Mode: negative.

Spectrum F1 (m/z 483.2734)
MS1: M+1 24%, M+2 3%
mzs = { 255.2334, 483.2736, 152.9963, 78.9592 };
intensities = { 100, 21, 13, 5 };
Level 3: LPG 16:0 | C22H45O9P | [M-H]-. RT 580 s. CE 40.

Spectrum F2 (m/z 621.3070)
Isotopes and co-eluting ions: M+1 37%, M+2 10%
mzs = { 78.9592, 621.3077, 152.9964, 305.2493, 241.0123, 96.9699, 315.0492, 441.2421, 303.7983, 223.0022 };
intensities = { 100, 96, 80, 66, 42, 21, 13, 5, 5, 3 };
Fragments are those of a lysophosphatidylinositol. Mass fits LPI 20:3, C29H51O12P, as [M-H]-. RT 584 s. CE 40.

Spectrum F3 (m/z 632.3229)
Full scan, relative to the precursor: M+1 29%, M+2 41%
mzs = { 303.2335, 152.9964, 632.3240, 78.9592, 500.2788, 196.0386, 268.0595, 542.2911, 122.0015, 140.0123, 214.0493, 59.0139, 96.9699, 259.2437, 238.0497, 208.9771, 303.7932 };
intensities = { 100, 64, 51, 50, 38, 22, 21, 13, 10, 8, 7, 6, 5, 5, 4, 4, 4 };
Composition C28H52NNaO11P-; not identified further. This ion alone may not settle the call. RT 578 s. CE 40.

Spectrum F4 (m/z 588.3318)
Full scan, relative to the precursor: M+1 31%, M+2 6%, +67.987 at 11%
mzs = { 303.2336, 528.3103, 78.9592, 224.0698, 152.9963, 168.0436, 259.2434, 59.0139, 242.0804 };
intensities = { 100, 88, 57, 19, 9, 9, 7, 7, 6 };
Level 3: LPC 20:4 | C28H50NO7P | [M+HCOO]-. RT 586 s. CE 40.

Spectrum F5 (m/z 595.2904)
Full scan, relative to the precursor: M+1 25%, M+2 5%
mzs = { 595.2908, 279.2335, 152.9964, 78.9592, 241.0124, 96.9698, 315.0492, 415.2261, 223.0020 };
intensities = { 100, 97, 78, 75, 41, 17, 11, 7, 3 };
Level 3: LPI 18:2 | C27H49O12P | [M-H]-. RT 574 s. CE 40.

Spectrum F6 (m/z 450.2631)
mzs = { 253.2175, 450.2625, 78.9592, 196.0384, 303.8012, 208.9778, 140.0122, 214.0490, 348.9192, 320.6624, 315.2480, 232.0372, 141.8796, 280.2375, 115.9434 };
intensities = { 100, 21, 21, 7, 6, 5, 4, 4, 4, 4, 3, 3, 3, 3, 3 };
Level 3: LPE 16:1 | C21H42NO7P | [M-H]-. RT 582 s. CE 40.

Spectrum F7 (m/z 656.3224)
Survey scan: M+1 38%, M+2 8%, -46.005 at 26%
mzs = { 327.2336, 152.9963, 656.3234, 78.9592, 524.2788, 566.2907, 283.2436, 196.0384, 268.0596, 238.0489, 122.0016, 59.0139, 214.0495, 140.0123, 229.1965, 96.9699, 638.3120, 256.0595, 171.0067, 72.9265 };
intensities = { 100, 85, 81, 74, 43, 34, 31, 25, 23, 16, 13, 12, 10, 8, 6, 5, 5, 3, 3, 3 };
Best ion formula, uncertain: C32H51NO11P-. RT 575 s. CE 40.

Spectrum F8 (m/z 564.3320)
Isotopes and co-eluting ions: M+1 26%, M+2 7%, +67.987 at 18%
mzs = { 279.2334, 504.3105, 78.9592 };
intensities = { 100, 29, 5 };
LPC 18:2, C26H50NO7P, [M+HCOO]-; lysophosphatidylcholine by its class-specific fragments. RT 582 s. CE 40.

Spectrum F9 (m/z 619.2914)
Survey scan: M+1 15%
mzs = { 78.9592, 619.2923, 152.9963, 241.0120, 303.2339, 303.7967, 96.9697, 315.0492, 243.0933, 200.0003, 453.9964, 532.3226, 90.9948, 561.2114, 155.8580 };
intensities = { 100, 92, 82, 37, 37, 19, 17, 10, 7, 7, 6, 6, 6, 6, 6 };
LPI 20:4, C29H49O12P, [M-H]-; lysophosphatidylinositol by its class-specific fragments. RT 578 s. CE 40.

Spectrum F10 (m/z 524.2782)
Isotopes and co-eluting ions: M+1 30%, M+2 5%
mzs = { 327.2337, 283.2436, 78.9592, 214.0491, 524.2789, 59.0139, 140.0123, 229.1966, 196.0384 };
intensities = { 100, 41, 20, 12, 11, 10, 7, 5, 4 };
Fragments are those of a lysophosphatidylethanolamine. Mass fits LPE 22:6, C27H44NO7P, as [M-H]-. The chain is known only by its carbons and double bonds. RT 580 s. CE 40.

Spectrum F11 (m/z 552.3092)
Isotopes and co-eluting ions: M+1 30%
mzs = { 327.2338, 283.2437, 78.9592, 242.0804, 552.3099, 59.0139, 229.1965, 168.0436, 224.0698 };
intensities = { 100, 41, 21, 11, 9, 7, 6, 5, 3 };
C29H47NO7P-; most likely C29H48NO7P as [M-H]-. No structure assigned. Likely class: Glycerophospholipids. RT 582 s. CE 40.
Ranked candidates for C29H48NO7P [M-H]-: CCC=CCC=CCC=CCC=CCC=CCC=CCCC(=O)OCC(O)COP(=O)(O)OCCN(C)C (in silico), p=0.13; not listed, p=0.87

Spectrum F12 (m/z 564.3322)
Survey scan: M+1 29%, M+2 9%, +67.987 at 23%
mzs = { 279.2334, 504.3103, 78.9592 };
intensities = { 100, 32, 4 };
Level 3: LPC 18:2 | C26H50NO7P | [M+HCOO]-. Double-bond position and branching are not determined. RT 586 s. CE 40.

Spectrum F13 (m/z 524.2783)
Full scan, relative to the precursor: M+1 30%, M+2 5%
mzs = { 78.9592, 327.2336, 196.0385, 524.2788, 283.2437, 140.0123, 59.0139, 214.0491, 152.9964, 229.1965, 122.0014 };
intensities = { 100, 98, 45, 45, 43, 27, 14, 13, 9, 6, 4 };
Fragments are those of a lysophosphatidylethanolamine. Mass fits LPE 22:6, C27H44NO7P, as [M-H]-. RT 584 s. CE 40.

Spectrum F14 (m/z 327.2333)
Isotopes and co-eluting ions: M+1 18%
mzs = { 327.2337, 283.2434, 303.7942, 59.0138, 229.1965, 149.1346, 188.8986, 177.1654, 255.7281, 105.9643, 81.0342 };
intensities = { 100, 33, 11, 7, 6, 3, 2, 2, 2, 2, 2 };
Lipid FA 22:6 (C22H32O2, [M-H]-); chains and positions are not fixed. RT 583 s. CE 40.

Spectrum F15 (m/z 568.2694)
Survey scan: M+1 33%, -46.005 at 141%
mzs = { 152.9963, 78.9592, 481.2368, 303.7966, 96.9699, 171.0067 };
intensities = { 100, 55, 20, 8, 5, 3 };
Composition C28H43NO9P-; not identified further. Likely class: Glycerophospholipids. RT 576 s. CE 40.

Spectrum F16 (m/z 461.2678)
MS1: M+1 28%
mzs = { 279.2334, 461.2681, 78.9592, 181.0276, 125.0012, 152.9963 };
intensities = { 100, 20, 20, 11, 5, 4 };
C23H42O7P-; most likely C23H43O7P as [M-H]-. No structure assigned. Likely class: Glycerophospholipids. RT 587 s. CE 40.
Ranked candidates for C23H43O7P [M-H]-: CCCCCC=CCC=CCCCCCCCC(=O)OCC(O)COP(=O)(O)OCC, p=0.50; CCCCCC=CCC=CCCCCCCCC(=O)OC(CO)COP(=O)(O)OCC (in silico), p=0.04; not listed, p=0.46

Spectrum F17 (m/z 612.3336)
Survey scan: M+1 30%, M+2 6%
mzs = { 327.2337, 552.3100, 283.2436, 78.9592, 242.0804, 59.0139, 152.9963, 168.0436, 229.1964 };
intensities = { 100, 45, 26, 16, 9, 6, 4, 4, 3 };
lysophosphatidylcholine; LPC 22:6; C30H50NO7P; [M+HCOO]-. RT 580 s. CE 40.

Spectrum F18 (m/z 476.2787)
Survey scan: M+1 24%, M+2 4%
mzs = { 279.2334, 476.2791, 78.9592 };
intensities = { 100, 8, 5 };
Level 3: LPE 18:2 | C23H44NO7P | [M-H]-. RT 582 s. CE 40.

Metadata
Organism: Homo sapiens
MS platform: Thermo Q Exactive HF-X Orbitrap
Method: reversed phase C18, negative mode
Material: monocytes (cultured cells)
Treatment: beta-glucan plus physiologic carbon sources
Sample metadata: chromatography: Reversed phase; ACQUITY UPLC BEH C18 (100 x 2.1mm,1.7um); sample source: Cultured cells
Study: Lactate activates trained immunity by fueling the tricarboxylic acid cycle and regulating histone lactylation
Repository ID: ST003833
